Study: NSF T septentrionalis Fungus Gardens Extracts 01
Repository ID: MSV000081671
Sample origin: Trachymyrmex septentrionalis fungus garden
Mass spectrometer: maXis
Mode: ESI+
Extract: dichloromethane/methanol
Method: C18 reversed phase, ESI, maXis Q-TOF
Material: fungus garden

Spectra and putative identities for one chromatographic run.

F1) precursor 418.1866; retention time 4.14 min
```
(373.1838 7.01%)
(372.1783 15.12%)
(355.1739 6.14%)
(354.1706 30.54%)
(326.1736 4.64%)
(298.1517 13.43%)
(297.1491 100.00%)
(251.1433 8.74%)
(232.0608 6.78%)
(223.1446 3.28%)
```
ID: Likely formula C22H27NO7 ([M+H]+, ion C22H28NO7+). (p = 0.91).
Peak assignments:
232.0608 = C12H10NO4+
251.1433 = C18H19O+
297.1491 = C19H21O3+
326.1736 = C20H24NO3+ (C2H4O4 lost)
354.1706 = C21H24NO4+ (CH2O2 + H2O lost)

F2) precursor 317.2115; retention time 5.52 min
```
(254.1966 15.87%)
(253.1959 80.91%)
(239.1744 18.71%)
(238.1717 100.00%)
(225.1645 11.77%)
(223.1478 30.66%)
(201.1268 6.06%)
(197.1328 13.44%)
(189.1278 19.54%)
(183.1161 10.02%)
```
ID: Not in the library, but it fragments like Pterosin A (Cc1cc2c(c(C)c1CCO)C(=O)C(C)(CO)C2) offset by +68.0626 = +C5H8. Ion C20H29O3+, neutral C20H28O3. The scaffold is a hypothesis.
Peak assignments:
183.1161 = C14H15+
197.1328 = C15H17+
201.1268 = C14H17O+
223.1478 = C17H19+ (C3H10O3 lost)
225.1645 = C17H21+ (C3H8O3 lost)
238.1717 = C18H22+•
253.1959 = C19H25+ (CH2O2 + H2O lost)

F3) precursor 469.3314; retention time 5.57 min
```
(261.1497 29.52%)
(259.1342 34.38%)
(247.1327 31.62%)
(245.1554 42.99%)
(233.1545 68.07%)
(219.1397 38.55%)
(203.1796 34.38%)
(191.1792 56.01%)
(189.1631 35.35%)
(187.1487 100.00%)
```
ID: The ion is C30H45O4+. (p = 1.00).
Peak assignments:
187.1487 = C14H19+
189.1631 = C14H21+
191.1792 = C14H23+
203.1796 = C15H23+
233.1545 = C15H21O2+
247.1327 = C15H19O3+

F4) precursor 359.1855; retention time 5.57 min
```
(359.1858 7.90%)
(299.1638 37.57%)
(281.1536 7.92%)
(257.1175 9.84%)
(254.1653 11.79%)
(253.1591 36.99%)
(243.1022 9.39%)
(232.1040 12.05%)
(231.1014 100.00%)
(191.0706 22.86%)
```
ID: Likely formula C21H26O5 ([M+H]+, ion C21H27O5+). (p = 0.94).
Chance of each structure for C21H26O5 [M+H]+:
COC(=O)C1(C)CCCC2(C)c3ccc(C(C)C(=O)O)cc3C(=O)CC12 (in silico): 0.08
COC(=O)C1(C)CCCC2(C)c3cc(OC)cc4c3C(CC12)OC(=O)C4: 0.03
COC(=O)C(C)c1ccc2c(c1)C(=O)CC1C(C)(C(=O)O)CCCC21C (in silico): 0.03
not listed: 0.86
Peak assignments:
191.0706 = C11H11O3+
231.1014 = C14H15O3+
243.1022 = C15H15O3+
253.1591 = C18H21O+
257.1175 = C16H17O3+
281.1536 = C19H21O2+ (C2H6O3 lost)
299.1638 = C19H23O3+ (C2H4O2 lost)
359.1858 = precursor

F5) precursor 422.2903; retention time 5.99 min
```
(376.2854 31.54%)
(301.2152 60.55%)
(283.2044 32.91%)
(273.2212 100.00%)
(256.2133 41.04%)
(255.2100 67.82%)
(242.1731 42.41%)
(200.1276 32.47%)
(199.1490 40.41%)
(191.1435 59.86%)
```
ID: The ion is C24H40NO5+. (p = 0.98).
Peak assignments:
191.1435 = C13H19O+
200.1276 = C10H18NO3+
255.2100 = C19H27+
273.2212 = C19H29O+
301.2152 = C20H29O2+
376.2854 = C23H38NO3+ (CH2O2 lost)

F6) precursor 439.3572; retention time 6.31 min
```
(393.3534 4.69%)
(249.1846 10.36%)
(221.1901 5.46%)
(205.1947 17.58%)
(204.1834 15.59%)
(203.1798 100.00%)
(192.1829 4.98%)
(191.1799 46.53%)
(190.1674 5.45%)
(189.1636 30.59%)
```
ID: The ion is C30H47O2+. (p = 1.00).
Peak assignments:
189.1636 = C14H21+
191.1799 = C14H23+
203.1798 = C15H23+
205.1947 = C15H25+
221.1901 = C15H25O+
249.1846 = C16H25O2+

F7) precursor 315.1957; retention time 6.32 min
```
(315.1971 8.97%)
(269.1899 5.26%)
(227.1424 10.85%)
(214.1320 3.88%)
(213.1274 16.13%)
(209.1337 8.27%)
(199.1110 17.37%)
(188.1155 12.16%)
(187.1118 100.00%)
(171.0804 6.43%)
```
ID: Neutral formula C20H26O3 ([M+H]+); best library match 1,4a-dimethyl-9-oxo-7-propan-2-yl-3,4,10,10a-tetrahydro-2H-phenanthrene-1-carboxylic acid, SMILES CC(C)c1ccc2c(c1)C(=O)CC1C(C)(C(=O)O)CCCC21C.
Peak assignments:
171.0804 = C12H11O+
187.1118 = C13H15O+
199.1110 = C14H15O+
213.1274 = C15H17O+
227.1424 = C16H19O+ (C4H8O2 lost)
269.1899 = C19H25O+ (CH2O2 lost)
315.1971 = precursor

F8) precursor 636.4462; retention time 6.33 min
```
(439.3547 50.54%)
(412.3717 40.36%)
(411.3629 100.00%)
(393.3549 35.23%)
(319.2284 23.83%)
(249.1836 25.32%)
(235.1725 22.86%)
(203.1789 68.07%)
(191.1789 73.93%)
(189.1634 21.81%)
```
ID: The ion is C36H62NO8+. (p = 1.00).
Peak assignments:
189.1634 = C14H21+
191.1789 = C14H23+
203.1789 = C15H23+
249.1836 = C16H25O2+
319.2284 = C23H29N+•
411.3629 = C29H47O+
439.3547 = C30H47O2+

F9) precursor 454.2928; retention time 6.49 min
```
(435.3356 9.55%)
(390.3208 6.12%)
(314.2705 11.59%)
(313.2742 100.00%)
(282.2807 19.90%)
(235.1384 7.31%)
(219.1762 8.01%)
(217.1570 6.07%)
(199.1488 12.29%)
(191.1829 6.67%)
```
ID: Lipid: LPE 16:0 (C21H44NO7P, [M+H]+).
Peak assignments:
199.1488 = C15H19+
313.2742 = C19H37O3+

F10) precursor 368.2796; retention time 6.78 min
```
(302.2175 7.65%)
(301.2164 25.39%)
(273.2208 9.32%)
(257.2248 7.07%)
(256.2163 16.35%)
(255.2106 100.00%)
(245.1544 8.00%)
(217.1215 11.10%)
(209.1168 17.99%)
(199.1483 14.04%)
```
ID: Likely formula C21H34O4 ([M+NH4]+, ion C21H38NO4+). (p = 0.99).
Peak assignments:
199.1483 = C15H19+
209.1168 = C12H17O3+
255.2106 = C19H27+
273.2208 = C19H29O+ (C2H9NO3 lost)
301.2164 = C20H29O2+ (CH9NO2 lost)

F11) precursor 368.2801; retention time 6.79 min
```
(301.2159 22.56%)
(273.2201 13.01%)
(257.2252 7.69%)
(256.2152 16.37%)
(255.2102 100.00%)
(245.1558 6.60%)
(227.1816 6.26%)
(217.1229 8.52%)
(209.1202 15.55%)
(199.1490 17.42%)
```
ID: Likely formula C21H34O4 ([M+NH4]+, ion C21H38NO4+). (p = 0.98).
Peak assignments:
255.2102 = C19H27+
257.2252 = C19H29+
273.2201 = C19H29O+ (C2H9NO3 lost)
301.2159 = C20H29O2+ (CH9NO2 lost)

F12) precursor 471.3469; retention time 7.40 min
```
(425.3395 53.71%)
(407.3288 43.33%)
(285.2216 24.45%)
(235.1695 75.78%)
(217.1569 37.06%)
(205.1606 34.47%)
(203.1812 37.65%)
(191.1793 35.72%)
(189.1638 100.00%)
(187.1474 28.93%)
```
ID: Likely formula C30H46O4 ([M+H]+, ion C30H47O4+). Likely class: Prenol lipids. (p = 0.95).
Peak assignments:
187.1474 = C14H19+
189.1638 = C14H21+
191.1793 = C14H23+
235.1695 = C15H23O2+
285.2216 = C20H29O+
407.3288 = C29H43O+ (CH2O2 + H2O lost)
425.3395 = C29H45O2+ (CH2O2 lost)

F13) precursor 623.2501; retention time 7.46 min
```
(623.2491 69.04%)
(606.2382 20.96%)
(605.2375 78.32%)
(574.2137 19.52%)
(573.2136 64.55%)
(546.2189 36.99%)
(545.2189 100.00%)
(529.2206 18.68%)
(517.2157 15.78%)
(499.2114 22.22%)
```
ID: Likely formula C35H34N4O7 ([M+H]+, ion C35H35N4O7+). (p = 0.96).
Peak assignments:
545.2189 = C33H29N4O4+ (C2H6O3 lost)
573.2136 = C34H29N4O5+ (CH6O2 lost)
605.2375 = C35H33N4O6+ (H2O lost)
623.2491 = precursor

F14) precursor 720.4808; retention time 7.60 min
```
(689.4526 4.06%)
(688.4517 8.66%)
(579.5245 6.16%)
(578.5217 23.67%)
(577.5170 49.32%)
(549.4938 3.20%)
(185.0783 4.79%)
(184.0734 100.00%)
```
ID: Lipid PS 31:1 (C37H70NO10P, [M+H]+); chains and positions are not fixed. (p = 0.91).
Peak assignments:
184.0734 = C5H15NO4P+
688.4517 = C36H67NO9P+ (CH4O lost)

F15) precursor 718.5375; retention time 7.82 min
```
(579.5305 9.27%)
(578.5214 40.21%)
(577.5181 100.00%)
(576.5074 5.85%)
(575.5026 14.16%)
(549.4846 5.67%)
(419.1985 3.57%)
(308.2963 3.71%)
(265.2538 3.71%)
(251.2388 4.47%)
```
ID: PE 34:1, C39H76NO8P, [M+H]+; phosphatidylethanolamine by its class-specific fragments.
Peak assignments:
549.4846 = C35H65O4+
575.5026 = C37H67O4+
577.5181 = C37H69O4+

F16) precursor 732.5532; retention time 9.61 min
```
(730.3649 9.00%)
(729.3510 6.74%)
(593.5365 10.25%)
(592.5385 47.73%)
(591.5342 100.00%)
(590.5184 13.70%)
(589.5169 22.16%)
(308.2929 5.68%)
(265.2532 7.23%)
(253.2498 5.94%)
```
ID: [M+H]+ of PE 35:1, C40H78NO8P (rule-based lipid annotation). Only the total of carbons and double bonds is known.
Peak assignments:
265.2532 = C18H33O+
589.5169 = C38H69O4+
591.5342 = C38H71O4+

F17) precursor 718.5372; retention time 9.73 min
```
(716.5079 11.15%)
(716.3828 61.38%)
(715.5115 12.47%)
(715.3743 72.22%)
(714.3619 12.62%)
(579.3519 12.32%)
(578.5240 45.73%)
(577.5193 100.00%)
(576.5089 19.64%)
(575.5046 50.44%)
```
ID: [M+H]+ of PE 34:1, C39H76NO8P (rule-based lipid annotation). Only the total of carbons and double bonds is known.
Peak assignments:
575.5046 = C37H67O4+
577.5193 = C37H69O4+

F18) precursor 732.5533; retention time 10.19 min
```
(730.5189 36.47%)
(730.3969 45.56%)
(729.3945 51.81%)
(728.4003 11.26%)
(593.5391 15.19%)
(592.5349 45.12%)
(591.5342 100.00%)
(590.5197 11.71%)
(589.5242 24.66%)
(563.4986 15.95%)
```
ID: phosphatidylethanolamine; PE 35:1; C40H78NO8P; [M+H]+. Only the total of carbons and double bonds is known.
Peak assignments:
591.5342 = C38H71O4+

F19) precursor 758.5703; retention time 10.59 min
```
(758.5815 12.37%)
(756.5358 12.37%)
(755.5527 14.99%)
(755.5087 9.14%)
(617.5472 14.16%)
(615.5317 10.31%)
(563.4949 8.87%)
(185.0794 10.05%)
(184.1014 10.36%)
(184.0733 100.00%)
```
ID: The ion is C42H81NO8P+. (p = 0.98).
Peak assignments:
184.0733 = C5H15NO4P+
615.5317 = C40H71O4+
617.5472 = C40H73O4+

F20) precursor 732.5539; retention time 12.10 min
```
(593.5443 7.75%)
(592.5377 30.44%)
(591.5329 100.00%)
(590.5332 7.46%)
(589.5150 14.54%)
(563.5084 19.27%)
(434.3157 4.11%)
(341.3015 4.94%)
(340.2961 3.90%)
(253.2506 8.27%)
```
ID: Level 3: PE 35:1 | C40H78NO8P | [M+H]+. Sum composition; the individual chains are not resolved.
Peak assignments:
591.5329 = C38H71O4+
